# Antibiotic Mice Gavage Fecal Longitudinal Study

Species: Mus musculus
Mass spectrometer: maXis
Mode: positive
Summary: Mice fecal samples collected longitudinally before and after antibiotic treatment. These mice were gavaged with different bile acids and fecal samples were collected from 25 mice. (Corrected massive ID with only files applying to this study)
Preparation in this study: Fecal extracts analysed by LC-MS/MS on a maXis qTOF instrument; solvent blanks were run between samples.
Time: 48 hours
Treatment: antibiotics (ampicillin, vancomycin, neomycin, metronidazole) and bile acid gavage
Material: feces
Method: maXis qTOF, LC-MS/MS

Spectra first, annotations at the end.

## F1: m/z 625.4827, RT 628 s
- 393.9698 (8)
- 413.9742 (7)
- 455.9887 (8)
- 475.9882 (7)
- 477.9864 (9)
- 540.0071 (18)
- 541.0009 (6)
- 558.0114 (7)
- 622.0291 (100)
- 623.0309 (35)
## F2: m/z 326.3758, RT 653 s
- 158.9620 (3)
- 184.2060 (13) [C12H26N+]
- 185.2060 (7)
- 186.2210 (100) [C12H28N+]
- 187.2251 (11)
- 326.3756 (94) [C22H48N+ precursor]
## F3: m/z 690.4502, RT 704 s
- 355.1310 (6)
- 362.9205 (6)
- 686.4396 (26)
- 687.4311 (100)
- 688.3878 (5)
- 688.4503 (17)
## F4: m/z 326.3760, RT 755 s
- 184.2053 (12) [C12H26N+]
- 186.2203 (100) [C12H28N+]
- 187.2252 (11)
- 326.3758 (80) [C22H48N+ precursor]
## F5: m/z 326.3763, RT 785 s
- 184.1674 (2)
- 184.2060 (6) [C12H26N+]
- 186.2202 (100) [C12H28N+]
- 187.2268 (13)
- 326.3764 (94) [C22H48N+ precursor]

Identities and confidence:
F1 (625.4827): No confident match or formula.
F2 (326.3758): [M]+ of C22H48N: Didecyl-dimethylammonium, CCCCCCCCCC[N+](C)(C)CCCCCCCCCC, or an isomer much like it.
Ranked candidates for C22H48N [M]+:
- Didecyl-dimethylammonium, CCCCCCCCCC[N+](C)(C)CCCCCCCCCC 0.96
- not listed 0.04
F3 (690.4502): Unassigned.
F4 (326.3760): [M]+ of C22H48N: Didecyl-dimethylammonium, CCCCCCCCCC[N+](C)(C)CCCCCCCCCC, or an isomer much like it. Estimated probability 0.96.
Ranked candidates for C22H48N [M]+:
- Didecyl-dimethylammonium, CCCCCCCCCC[N+](C)(C)CCCCCCCCCC 0.96
- not listed 0.04
F5 (326.3763): [M]+ of C22H48N: Didecyl-dimethylammonium, CCCCCCCCCC[N+](C)(C)CCCCCCCCCC, or an isomer much like it. Likely class: Organonitrogen compounds. Estimated probability 0.96.
Ranked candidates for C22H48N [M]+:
- Didecyl-dimethylammonium, CCCCCCCCCC[N+](C)(C)CCCCCCCCCC 0.96
- not listed 0.04
